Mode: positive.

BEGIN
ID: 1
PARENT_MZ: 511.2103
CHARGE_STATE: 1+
251.070:21
257.084:3
265.084:6 "C15H14NaO3+"
267.100:100
268.103:11
269.082:7
281.079:61
282.083:8
299.091:12
300.089:4
END
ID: Composition C30H32NaO6+; not identified further. RT 6.3 min.

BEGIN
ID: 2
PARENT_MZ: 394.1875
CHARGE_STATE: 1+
205.051:9 "C11H9O4+ loss of C9H19NO3"
217.051:10 "C12H9O4+ loss of C8H19NO3"
257.081:95
258.087:17
275.092:100 "C15H15O5+ loss of C5H13NO2"
349.062:9
359.149:63 "C20H23O6+ loss of H2O + NH3"
360.151:9
377.161:62 "C20H25O7+ loss of NH3"
378.165:18
END
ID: C20H28NO7+; most likely C20H24O7 as [M+NH4]+. No structure assigned. Class: Coumarins and derivatives. RT 6.4 min.
Chance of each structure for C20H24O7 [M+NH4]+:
  Grandmarin isovalerate, COc1cc2c(c3oc(=O)ccc13)C(O)C(OC(=O)CC(C)C)C(C)(C)O2 6%
  COc1ccc2ccc(=O)oc2c1C1OC1C(C)(O)COC(=O)CC(C)C 4%
  something else 90%

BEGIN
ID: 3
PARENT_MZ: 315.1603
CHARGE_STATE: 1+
175.041:12 "C10H7O3+ loss of C9H16O"
203.035:100 "C11H7O4+ loss of C8H16"
204.038:11
259.096:24 "C15H15O4+ loss of C4H8"
315.161:49 "C19H23O4+ (precursor)"
END
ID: C19H23O4+; most likely C19H22O4 as [M+H]+. No structure assigned. RT 6.4 min.
Chance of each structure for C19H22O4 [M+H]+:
  Eriosemation, CC(C)=CCc1c(O)c(CC=C(C)C)c2occc(=O)c2c1O 23%
  something else 77%

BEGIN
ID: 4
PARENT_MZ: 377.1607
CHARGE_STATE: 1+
205.051:19 "C11H9O4+ loss of C9H16O3"
214.065:13
217.053:14
219.031:12 "C11H7O5+ loss of C9H18O2"
233.080:16 "C13H13O4+ loss of C7H12O3"
257.081:93 "C15H13O4+ loss of C5H12O3"
258.081:15
275.092:100 "C15H15O5+ loss of C5H10O2"
337.142:14
359.151:56 "C20H23O6+ loss of H2O"
END
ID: C20H25O7+; most likely C20H24O7 as [M+H]+. No structure assigned. Class: Coumarins and derivatives. RT 6.4 min.

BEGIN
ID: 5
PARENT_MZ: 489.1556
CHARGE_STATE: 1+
175.039:12 "C10H7O3+"
189.055:10 "C11H9O3+"
203.072:69 "C12H11O3+"
229.087:12 "C14H13O3+"
243.103:72 "C15H15O3+"
244.105:64
245.082:100 "C14H13O4+"
251.069:19 "C16H11O3+"
259.096:11 "C15H15O4+"
265.084:14
END
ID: Composition C28H25O8+; not identified further. Class: Coumarins and derivatives. RT 6.4 min.

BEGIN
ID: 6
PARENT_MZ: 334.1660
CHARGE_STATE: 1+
85.065:52 "C5H9O+"
145.071:5
149.059:5 "C9H9O2+ loss of C9H15NO3"
161.097:6 "C11H13O+ loss of C7H11NO4"
166.053:5
169.123:100 "C10H17O2+ loss of C8H7NO3"
170.126:16
187.076:5 "C12H11O2+ loss of C6H13NO3"
243.099:5
309.072:9
END
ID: Composition C18H24NO5+; not identified further. Class: Benzene and substituted derivatives. RT 6.5 min.

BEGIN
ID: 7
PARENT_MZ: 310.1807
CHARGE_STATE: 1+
105.034:77 "C7H5O+"
106.036:9
121.065:59 "C8H9O+ loss of C12H15NO"
189.129:11 "C13H17O+ loss of C7H7NO"
190.132:4
242.119:100 "C15H16NO2+ loss of C5H8"
243.119:18 "C19H15+ loss of CH9NO2"
266.072:10
275.073:9
310.180:47 "C20H24NO2+ (precursor)"
END
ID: Composition C20H24NO2+; not identified further. Class: Benzene and substituted derivatives. RT 6.6 min.

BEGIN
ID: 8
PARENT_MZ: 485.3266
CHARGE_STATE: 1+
109.065:11 "C7H9O+"
161.096:11 "C11H13O+"
193.121:8 "C12H17O2+"
245.118:57 "C15H17O3+"
259.097:9 "C15H15O4+"
395.259:17 "C26H35O3+ loss of C4H10O2"
413.269:100 "C26H37O4+ loss of C4H8O"
414.274:22
467.318:14 "C30H43O4+ loss of H2O"
485.330:28 "C30H45O5+ (precursor)"
END
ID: Composition C30H45O5+; not identified further. RT 6.7 min.

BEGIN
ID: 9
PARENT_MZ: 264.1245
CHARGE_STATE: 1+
81.034:6 "C5H5O+ loss of C9H13NO3"
85.065:3
113.059:25 "C6H9O2+ loss of C8H9NO2"
116.047:4
133.053:4
134.061:100 "C8H8NO+ loss of C6H10O3"
135.065:14
151.064:14
264.124:13 "C14H18NO4+ (precursor)"
END
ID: C14H18NO4+; most likely C14H17NO4 as [M+H]+. No structure assigned. Class: Benzene and substituted derivatives. RT 6.7 min.

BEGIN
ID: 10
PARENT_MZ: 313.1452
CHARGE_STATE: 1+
203.036:20 "C11H7O4+ loss of C8H14"
204.035:4
217.053:12
229.052:4 "C13H9O4+ loss of C6H12"
257.078:10
258.084:5
259.097:41 "C15H15O4+ loss of C4H6"
260.101:5
271.095:14 "C16H15O4+ loss of C3H6"
313.145:100 "C19H21O4+ (precursor)"
END
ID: Composition C19H21O4+; not identified further. RT 6.9 min.

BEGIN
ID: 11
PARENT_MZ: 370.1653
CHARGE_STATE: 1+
134.060:100 "C8H8NO+"
135.063:8
145.061:6
152.072:9 "C8H10NO2+"
161.097:19 "C11H13O+"
218.118:36 "C13H16NO2+ loss of C8H8O3"
284.057:6 "C15H10NO5+ loss of C6H14"
314.105:8 "C17H16NO5+ loss of C4H8"
315.102:6
370.166:70 "C21H24NO5+ (precursor)"
END
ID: Composition C21H24NO5+; not identified further. RT 6.9 min.

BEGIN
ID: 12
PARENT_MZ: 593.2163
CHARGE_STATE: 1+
149.065:5
257.080:5
281.078:88 "C15H14NaO4+"
282.085:11
299.090:37
313.276:4
335.125:100 "C19H20NaO4+"
336.129:30
353.138:31
489.206:5
END
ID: C34H34NaO8+; most likely C34H34O8 as [M+Na]+. No structure assigned. Class: Coumarins and derivatives. RT 7.0 min.

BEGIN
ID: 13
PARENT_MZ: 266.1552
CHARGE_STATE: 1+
168.080:15
181.089:51
182.095:14
194.097:8 "C14H12N+ loss of C4H8O"
196.114:47 "C14H14N+ loss of C4H6O"
197.114:14
218.097:7 "C16H12N+ loss of C2H8O"
233.121:8
248.147:12
266.155:100 "C18H20NO+ (precursor)"
END
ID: Composition C18H20NO+; not identified further. RT 7.1 min.

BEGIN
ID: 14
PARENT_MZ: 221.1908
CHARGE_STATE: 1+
81.069:16
107.088:26
109.103:14 "C8H13+ loss of C7H12O"
121.104:19
133.104:22
147.120:25
149.136:23
163.150:28 "C12H19+ loss of C3H6O"
203.181:100 "C15H23+ loss of H2O"
221.193:91 "C15H25O+ (precursor)"
END
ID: Composition C15H25O+; not identified further. RT 7.1 min.
Chance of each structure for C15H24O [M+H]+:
  b-Caryophyllene oxide, C=C1CCC2OC2(C)CCC2C1CC2(C)C 11%
  something else 89%

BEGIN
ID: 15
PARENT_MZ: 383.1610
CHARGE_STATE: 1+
134.061:100 "C8H8NO+"
145.065:7 "C10H9O+"
152.071:26 "C8H10NO2+"
161.095:6
187.077:15 "C12H11O2+ loss of C9H12N2O3"
218.118:44 "C13H16NO2+ loss of C8H7NO3"
219.120:6
232.098:9 "C13H14NO3+ loss of C8H9NO2"
264.140:6 "C18H18NO+ loss of C3H5NO4"
383.161:82 "C21H23N2O5+ (precursor)"
END
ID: C21H23N2O5+; most likely C21H22N2O5 as [M+H]+. No structure assigned. RT 7.1 min.

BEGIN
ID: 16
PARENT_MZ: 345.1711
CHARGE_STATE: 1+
131.054:7
173.059:8 "C11H9O2+ loss of C9H16O3"
176.072:63
187.039:9 "C11H7O3+ loss of C9H18O2"
189.055:36 "C11H9O3+ loss of C9H16O2"
201.056:8 "C12H9O3+ loss of C8H16O2"
243.103:100 "C15H15O3+ loss of C5H10O2"
244.108:13
244.134:10
275.094:6 "C15H15O5+ loss of C5H10"
END
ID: C20H25O5+; most likely C20H24O5 as [M+H]+. No structure assigned. Class: Coumarins and derivatives. RT 7.2 min.
Chance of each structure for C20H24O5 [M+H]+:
  C=C(C)C(COC(=O)CC(C)C)c1c(OC)ccc2ccc(=O)oc12 7%
  COc1ccc2ccc(=O)oc2c1CC=C(C)COC(=O)CC(C)C 5%
  something else 88%

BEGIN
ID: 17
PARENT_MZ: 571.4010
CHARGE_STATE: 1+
135.119:13 "C10H15+"
173.132:14 "C13H17+"
363.269:21 "C26H35O+"
381.281:25 "C26H37O2+ loss of C9H18O4"
433.311:14
451.322:33 "C30H43O3+ loss of C5H12O3"
469.339:17
483.347:14 "C31H47O4+ loss of C4H8O2"
553.394:23 "C35H53O5+ loss of H2O"
571.400:100 "C35H55O6+ (precursor)"
END
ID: Composition C35H55O6+; not identified further. RT 7.3 min.

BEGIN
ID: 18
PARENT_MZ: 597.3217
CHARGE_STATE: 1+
187.040:53 "C11H7O3+"
188.042:9
243.103:29 "C15H15O3+"
244.106:5
299.166:100 "C19H23O3+"
300.171:23
END
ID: Composition C38H45O6+; not identified further. RT 7.3 min.

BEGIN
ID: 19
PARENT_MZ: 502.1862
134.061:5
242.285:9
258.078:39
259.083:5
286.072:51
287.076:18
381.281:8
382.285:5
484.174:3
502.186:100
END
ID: Not annotated. RT 7.4 min.

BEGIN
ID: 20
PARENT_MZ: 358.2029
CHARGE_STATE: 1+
167.064:5
172.075:4
212.111:4
224.107:12 "C15H14NO+ loss of C6H14O3"
226.086:18 "C14H12NO2+ loss of C7H16O2"
256.134:100 "C16H18NO2+ loss of C5H10O2"
257.138:12
273.164:5
274.142:4
358.199:9 "C21H28NO4+ (precursor)"
END
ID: Composition C21H28NO4+; not identified further. RT 7.5 min.

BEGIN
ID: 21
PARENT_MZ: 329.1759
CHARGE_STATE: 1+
161.062:10
187.041:27 "C11H7O3+ loss of C9H18O"
189.056:21 "C11H9O3+ loss of C9H16O"
217.051:85 "C12H9O4+ loss of C8H16"
218.061:10
271.097:11 "C16H15O4+ loss of C4H10"
273.114:66 "C16H17O4+ loss of C4H8"
274.116:7
327.159:21
329.175:100 "C20H25O4+ (precursor)"
END
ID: C20H25O4+; most likely C20H24O4 as [M+H]+. No structure assigned. RT 7.6 min.

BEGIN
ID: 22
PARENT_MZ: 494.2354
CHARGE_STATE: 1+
252.138:14
267.103:11
370.146:26
394.146:12
395.147:12
412.161:23 "C24H19FN5O+ loss of CH10N2O2"
420.162:20 "C21H19FN7O2+ loss of C4H10O"
476.224:100 "C25H27FN7O2+ loss of H2O"
477.227:24
494.233:32 "C25H29FN7O3+ (precursor)"
END
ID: Level 4: C25H28FN7O3 | [M+H]+. RT 7.7 min.

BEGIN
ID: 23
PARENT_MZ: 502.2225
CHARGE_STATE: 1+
189.056:98 "C11H9O3+"
190.059:16
203.071:24 "C12H11O3+"
229.088:12 "C14H13O3+"
255.101:17 "C16H15O3+"
265.084:38
271.082:8
283.134:27 "C18H19O3+"
485.196:100 "C30H29O6+ loss of NH3"
486.200:32
END
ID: C30H32NO6+; most likely C30H28O6 as [M+NH4]+. No structure assigned. Class: Coumarins and derivatives. RT 7.8 min.

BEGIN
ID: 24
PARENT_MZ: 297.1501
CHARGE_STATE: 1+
161.024:4 "C9H5O3+ loss of C10H16"
167.087:4 "C13H11+ loss of C6H10O3"
170.074:3
195.081:5 "C14H11O+ loss of C5H10O2"
199.075:6 "C13H11O2+ loss of C6H10O"
213.093:3 "C14H13O2+ loss of C5H8O"
223.075:13 "C15H11O2+ loss of C4H10O"
241.088:66 "C15H13O3+ loss of C4H8"
242.091:8
297.150:100 "C19H21O3+ (precursor)"
END
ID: Composition C19H21O3+; not identified further. RT 7.8 min.
Chance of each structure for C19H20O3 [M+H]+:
  CC(C)=CCc1c2c(cc3ccc(=O)oc13)C=CC(C)(C)O2 34%
  CC(C)=CCc1cc2cc3c(cc2oc1=O)OC(C)(C)C=C3 10%
  something else 56%

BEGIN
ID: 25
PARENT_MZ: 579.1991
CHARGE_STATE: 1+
251.069:7 "C14H12NaO3+"
267.063:7 "C14H12NaO4+"
268.071:8
334.119:12
335.125:26 "C19H20NaO4+"
336.130:5
349.142:17
350.141:4
353.138:8
579.199:100 "C33H32NaO8+ (precursor)"
END
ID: C33H32NaO8+; most likely C33H32O8 as [M+Na]+. No structure assigned. RT 8.1 min.
Chance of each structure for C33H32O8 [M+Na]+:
  C=CC(C)(C)c1c2c(c(OC3c4c(ccc5ccc(=O)oc45)OC(C)(C)C3O)c3ccc(=O)oc13)C=CC(C)(C)O2 9%
  C=CC(C)(C)c1c2c(cc3ccc(=O)oc13)C(OC1c3c(ccc4ccc(=O)oc34)OC(C)(C)C1O)=CC(C)(C)O2 3%
  something else 88%

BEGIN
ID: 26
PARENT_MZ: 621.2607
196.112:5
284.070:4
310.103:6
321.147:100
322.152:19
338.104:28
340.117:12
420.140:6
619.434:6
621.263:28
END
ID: Not annotated. RT 8.3 min.

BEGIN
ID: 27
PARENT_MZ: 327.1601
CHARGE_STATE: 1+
203.035:8 "C11H7O4+ loss of C9H16"
211.078:7 "C14H11O2+ loss of C6H12O2"
239.073:19 "C15H11O3+ loss of C5H12O"
241.050:6 "C14H9O4+ loss of C6H14"
255.066:7 "C15H11O4+ loss of C5H12"
259.087:6
271.097:17 "C16H15O4+ loss of C4H8"
285.114:16 "C17H17O4+ loss of C3H6"
297.114:11 "C18H17O4+ loss of C2H6"
327.159:100 "C20H23O4+ (precursor)"
END
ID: C20H23O4+; most likely C20H22O4 as [M+H]+. No structure assigned. RT 8.5 min.
Chance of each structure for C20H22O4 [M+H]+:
  Dentatin, C=CC(C)(C)c1c2c(c(OC)c3ccc(=O)oc13)C=CC(C)(C)O2 15%
  C=CC(C)(C)c1c(OC)c2c(c3ccc(=O)oc13)OC(C)(C)C=C2 15%
  something else 70%

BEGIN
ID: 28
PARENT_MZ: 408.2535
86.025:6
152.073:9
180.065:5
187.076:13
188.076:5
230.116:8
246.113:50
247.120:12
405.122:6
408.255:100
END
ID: No confident match or formula. RT 8.7 min.

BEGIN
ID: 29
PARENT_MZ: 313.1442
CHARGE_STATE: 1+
229.086:9 "C14H13O3+ loss of C5H8O"
255.098:10
257.080:75 "C15H13O4+ loss of C4H8"
258.086:20
264.154:11
271.099:9 "C16H15O4+ loss of C3H6"
285.150:10 "C18H21O3+ loss of CO"
287.152:9
311.164:12
313.146:100 "C19H21O4+ (precursor)"
END
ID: Composition C19H21O4+; not identified further. Possibly formed in the source. RT 8.8 min.

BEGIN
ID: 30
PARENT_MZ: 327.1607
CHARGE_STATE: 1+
183.082:6 "C13H11O+ loss of C7H12O3"
213.052:5
239.072:17 "C15H11O3+ loss of C5H12O"
241.048:10 "C14H9O4+ loss of C6H14"
255.067:10 "C15H11O4+ loss of C5H12"
259.096:8 "C15H15O4+ loss of C5H8"
271.097:24 "C16H15O4+ loss of C4H8"
285.112:21 "C17H17O4+ loss of C3H6"
297.114:22 "C18H17O4+ loss of C2H6"
327.161:100 "C20H23O4+ (precursor)"
END
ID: C20H23O4+; most likely C20H22O4 as [M+H]+. No structure assigned. RT 9.1 min.
Chance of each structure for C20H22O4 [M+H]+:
  Dentatin, C=CC(C)(C)c1c2c(c(OC)c3ccc(=O)oc13)C=CC(C)(C)O2 15%
  C=CC(C)(C)c1c(OC)c2c(c3ccc(=O)oc13)OC(C)(C)C=C2 15%
  something else 70%

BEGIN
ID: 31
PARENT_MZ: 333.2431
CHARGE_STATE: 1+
81.071:12 "C6H9+"
95.086:16 "C7H11+"
109.101:11 "C8H13+"
123.117:11 "C9H15+"
135.117:3 "C10H15+ loss of C11H18O3"
137.135:6
149.135:3 "C11H17+ loss of C10H16O3"
277.182:4 "C17H25O3+ loss of C4H8"
315.233:8 "C21H31O2+ loss of H2O"
333.244:100 "C21H33O3+ (precursor)"
END
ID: Composition C21H33O3+; not identified further. RT 9.1 min.

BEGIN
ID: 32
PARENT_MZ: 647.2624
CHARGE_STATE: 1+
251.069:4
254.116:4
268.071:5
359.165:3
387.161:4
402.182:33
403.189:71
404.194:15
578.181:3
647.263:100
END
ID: C38H40NaO8+; most likely C38H40O8 as [M+Na]+. No structure assigned. Class: Coumarins and derivatives. RT 9.5 min.
Chance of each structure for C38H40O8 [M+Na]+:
  C=CC(C)(C)c1cc2c(OC3c4c(ccc5ccc(=O)oc45)OC(C)(C)C3O)c3c(c(C(C)(C)C=C)c2oc1=O)OC(C)(C)C=C3 30%
  something else 70%

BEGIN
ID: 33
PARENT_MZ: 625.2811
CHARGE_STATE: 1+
203.071:54 "C12H11O3+"
204.074:9
245.081:14 "C14H13O4+"
257.082:18 "C15H13O4+"
313.145:100 "C19H21O4+"
314.146:16
325.146:15 "C20H21O4+"
381.208:45 "C24H29O4+"
382.213:13
557.223:10 "C33H33O8+ loss of C5H8"
END
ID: Composition C38H41O8+; not identified further. Class: Coumarins and derivatives. RT 9.6 min.

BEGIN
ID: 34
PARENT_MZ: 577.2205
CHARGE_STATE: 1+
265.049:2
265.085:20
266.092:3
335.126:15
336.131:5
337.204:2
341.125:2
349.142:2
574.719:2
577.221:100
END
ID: C34H34NaO7+; most likely C34H34O7 as [M+Na]+. No structure assigned. Class: Coumarins and derivatives. RT 9.6 min.
Chance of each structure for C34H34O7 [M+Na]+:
  C=CC(C)(C)c1c2c3c(c4ccc(=O)oc14)OC(C)(C=Cc1c(OC)ccc4ccc(=O)oc14)CC3CC(C)(C)O2 12%
  C=CC(C)(C)c1c2c3c(c4ccc(=O)oc14)OC(C)(C=Cc1cc4ccc(=O)oc4cc1OC)CC3CC(C)(C)O2 (in silico) 7%
  something else 81%

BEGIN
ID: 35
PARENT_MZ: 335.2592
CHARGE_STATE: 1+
81.070:18 "C6H9+"
95.087:12 "C7H11+"
97.102:15 "C7H13+"
109.102:11 "C8H13+"
271.244:12 "C20H31+ loss of CH2O2 + H2O"
289.257:18
299.238:11 "C21H31O+ loss of 2 H2O"
317.248:95 "C21H33O2+ loss of H2O"
318.251:17
335.258:100 "C21H35O3+ (precursor)"
END
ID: Composition C21H35O3+; not identified further. RT 9.7 min.

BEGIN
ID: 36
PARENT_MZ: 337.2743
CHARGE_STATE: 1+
85.102:22 "C6H13+"
153.090:27
165.094:26
165.128:20 "C11H17O+ loss of C10H20O2"
183.102:19 "C10H15O3+ loss of C11H22"
193.122:43 "C12H17O2+ loss of C9H20O"
207.143:18
277.254:27 "C19H33O+ loss of C2H4O2"
319.265:100 "C21H35O2+ loss of H2O"
337.273:52 "C21H37O3+ (precursor)"
END
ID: Composition C21H37O3+; not identified further. RT 10.3 min.

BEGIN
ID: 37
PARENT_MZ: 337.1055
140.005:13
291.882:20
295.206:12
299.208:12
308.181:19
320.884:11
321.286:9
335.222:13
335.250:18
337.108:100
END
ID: Unknown. RT 10.4 min.

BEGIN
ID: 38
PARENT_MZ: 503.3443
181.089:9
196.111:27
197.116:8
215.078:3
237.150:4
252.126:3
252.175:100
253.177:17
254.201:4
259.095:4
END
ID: No annotation. RT 11.8 min.

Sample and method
Source: Citrus sinensis
Mass spectrometer: maXis 4G
Preparation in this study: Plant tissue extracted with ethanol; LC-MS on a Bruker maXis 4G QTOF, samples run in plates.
Sample metadata: strain: Hamlin; genotype: rootstock: Swingle; hlb disease rating: 1; health: Survivor; material: Roots
Dataset: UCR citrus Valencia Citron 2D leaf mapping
